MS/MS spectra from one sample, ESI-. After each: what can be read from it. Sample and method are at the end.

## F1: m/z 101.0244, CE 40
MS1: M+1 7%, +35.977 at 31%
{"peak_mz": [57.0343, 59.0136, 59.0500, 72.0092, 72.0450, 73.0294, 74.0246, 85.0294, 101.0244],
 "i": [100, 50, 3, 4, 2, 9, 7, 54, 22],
 "ion": ["C3H5O- loss of CO2", "C2H3O2- loss of C2H2O", "", "", "", "C3H5O2- loss of CO", "", "", "precursor"]}
Identity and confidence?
The ion is C4H5O3-. Confidence 1.00. Retention 8.3 min.

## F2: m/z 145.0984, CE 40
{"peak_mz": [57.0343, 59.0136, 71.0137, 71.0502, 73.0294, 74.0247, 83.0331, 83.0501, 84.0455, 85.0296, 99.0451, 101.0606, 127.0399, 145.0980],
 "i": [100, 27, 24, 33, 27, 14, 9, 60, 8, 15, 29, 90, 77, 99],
 "ion": ["C3H5O- loss of C3H8N2O", "C2H3O2- loss of C4H10N2", "C3H3O2- loss of C3H10N2", "C4H7O- loss of C2H6N2O", "C3H5O2- loss of C3H8N2", "C2H4NO2- loss of C4H9N", "", "C5H7O- loss of CH6N2O", "C4H6NO- loss of C2H7NO", "C4H5O2- loss of C2H8N2", "C5H7O2- loss of CH6N2", "C5H9O2- loss of CH4N2", "", "precursor"]}
Which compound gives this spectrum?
The ion is C6H13N2O2-. Confidence 0.99. Retention 8.2 min.

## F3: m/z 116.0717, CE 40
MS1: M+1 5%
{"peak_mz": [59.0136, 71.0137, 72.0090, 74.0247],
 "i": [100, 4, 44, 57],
 "ion": ["C2H3O2- loss of C3H7N", "", "C2H2NO2- loss of C3H8", "C2H4NO2- loss of C3H6"]}
Identity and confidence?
The ion is C5H10NO2-. Likely class: Carboxylic acids and derivatives. Confidence 1.00. Retention 8.3 min.

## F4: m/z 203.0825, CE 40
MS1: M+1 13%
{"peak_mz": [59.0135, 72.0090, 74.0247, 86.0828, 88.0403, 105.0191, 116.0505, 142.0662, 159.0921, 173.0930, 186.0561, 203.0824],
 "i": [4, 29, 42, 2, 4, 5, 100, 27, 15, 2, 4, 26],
 "ion": ["", "C2H2NO2-", "C2H4NO2- glycinate", "", "", "", "C8H6N- loss of C3H5NO2", "C10H8N- loss of CH3NO2", "C10H11N2- loss of CO2", "", "C11H8NO2- loss of NH3", "precursor"]}
Best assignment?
Level 2: Tryptophan | C11H12N2O2 | [M-H]- | NC(Cc1c[nH]c2ccccc12)C(=O)O. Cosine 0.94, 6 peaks. Retention 8.1 min.

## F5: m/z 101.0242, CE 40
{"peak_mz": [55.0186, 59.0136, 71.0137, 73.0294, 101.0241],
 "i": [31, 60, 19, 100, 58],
 "ion": ["C3H3O- loss of CH2O2", "C2H3O2- loss of C2H2O", "C3H3O2- loss of CH2O", "C3H5O2- loss of CO", "precursor"]}
Which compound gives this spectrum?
The ion is C4H5O3-. Confidence 0.99. Retention 8.4 min.

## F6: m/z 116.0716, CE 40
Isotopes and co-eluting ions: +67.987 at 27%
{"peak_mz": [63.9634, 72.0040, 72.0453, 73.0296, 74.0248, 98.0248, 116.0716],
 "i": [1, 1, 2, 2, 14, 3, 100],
 "ion": ["", "", "C3H6NO- loss of C2H4O", "C3H5O2- loss of C2H5N", "C2H4NO2- loss of C3H6", "", "precursor"]}
Annotation?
The ion is C5H10NO2-. Likely class: Carboxylic acids and derivatives. Confidence 1.00. Retention 8.1 min.

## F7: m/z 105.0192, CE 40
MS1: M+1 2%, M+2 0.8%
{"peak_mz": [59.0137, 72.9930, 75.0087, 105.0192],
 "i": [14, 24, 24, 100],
 "ion": ["C2H3O2- loss of CH2O2", "C2HO3- loss of CH4O", "C2H3O3- loss of CH2O", "precursor"]}
Identity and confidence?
The ion is C3H5O4-. Confidence 1.00. Retention 8.3 min.

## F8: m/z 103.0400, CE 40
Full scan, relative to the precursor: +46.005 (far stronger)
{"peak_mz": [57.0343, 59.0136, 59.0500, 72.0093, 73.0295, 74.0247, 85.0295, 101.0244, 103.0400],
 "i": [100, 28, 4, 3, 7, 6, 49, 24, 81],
 "ion": ["C3H5O- loss of CH2O2", "C2H3O2- loss of C2H4O", "", "", "C3H5O2- loss of CH2O", "", "C4H5O2- loss of H2O", "", "precursor"]}
Annotation?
The ion is C4H7O3-. Confidence 1.00. Retention 8.1 min.

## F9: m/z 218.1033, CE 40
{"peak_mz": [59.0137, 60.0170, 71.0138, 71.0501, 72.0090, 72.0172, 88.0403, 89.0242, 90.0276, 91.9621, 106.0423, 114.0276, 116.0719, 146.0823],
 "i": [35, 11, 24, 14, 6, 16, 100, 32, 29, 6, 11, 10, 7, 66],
 "ion": ["C2H3O2-", "", "C3H3O2-", "C4H7O-", "C2H2NO2-", "", "C3H6NO2-", "C3H5O3-", "", "", "C7H6O-•", "", "C5H10NO2-", "C6H12NO3- loss of C3H4O2"]}
Annotation?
C9H16NO5-; most likely C9H17NO5 as [M-H]-. No structure assigned. Confidence 0.73. Retention 8.2 min.
Candidates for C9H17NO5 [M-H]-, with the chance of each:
15% pantothenic acid, CC(C)(CO)C(O)C(=O)NCCC(=O)O
85% other

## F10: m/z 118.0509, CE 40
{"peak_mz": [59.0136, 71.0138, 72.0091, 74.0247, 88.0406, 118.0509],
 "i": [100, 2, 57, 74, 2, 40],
 "ion": ["C2H3O2- loss of C2H5NO", "", "C2H2NO2- loss of C2H6O", "C2H4NO2- loss of C2H4O", "", "precursor"]}
Annotation?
C4H8NO3-; most likely C4H9NO3 as [M-H]-. No structure assigned. Likely class: Carboxylic acids and derivatives. Confidence 0.92. Retention 8.1 min.
Candidates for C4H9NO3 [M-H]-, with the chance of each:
43% threonine, CC(O)C(N)C(=O)O
9% N-hydroxy-N-(2-hydroxyethyl)acetamide, CC(=O)N(O)CCO
8% .gamma.-Amino-.beta.-hydroxybutyric acid, NCC(O)CC(=O)O
8% N-ethoxy-N-hydroxyacetamide, CCON(O)C(C)=O
5% N-hydroxy-N-(1-hydroxyethyl)acetamide, CC(=O)N(O)C(C)O
27% other

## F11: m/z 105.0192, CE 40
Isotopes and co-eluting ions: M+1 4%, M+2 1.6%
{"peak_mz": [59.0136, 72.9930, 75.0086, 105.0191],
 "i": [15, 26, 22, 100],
 "ion": ["C2H3O2- loss of CH2O2", "C2HO3- loss of CH4O", "C2H3O3- loss of CH2O", "precursor"]}
What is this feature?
The ion is C3H5O4-. Confidence 1.00. Retention 8.2 min.

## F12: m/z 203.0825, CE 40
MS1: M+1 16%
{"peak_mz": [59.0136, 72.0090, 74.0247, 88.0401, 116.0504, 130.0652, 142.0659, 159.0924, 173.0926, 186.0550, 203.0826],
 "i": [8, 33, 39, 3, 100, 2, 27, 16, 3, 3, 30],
 "ion": ["", "C2H2NO2-", "C2H4NO2- glycinate", "", "C8H6N- loss of C3H5NO2", "C9H8N- loss of C2H3NO2", "C10H8N- loss of CH3NO2", "C10H11N2- loss of CO2", "", "C11H8NO2- loss of NH3", "precursor"]}
What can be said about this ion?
C11H12N2O2, seen as [M-H]-. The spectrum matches Tryptophan, NC(Cc1c[nH]c2ccccc12)C(=O)O (MSI level 2). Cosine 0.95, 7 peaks. Retention 8.3 min.

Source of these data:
Organism listed for the study: Homo sapiens
MS platform: Thermo Q Exactive Plus Orbitrap
Sample: chromatography: HILIC; Water''s Xbridge amide (100 x 3mm, 3.5 um); material: Brain
Project: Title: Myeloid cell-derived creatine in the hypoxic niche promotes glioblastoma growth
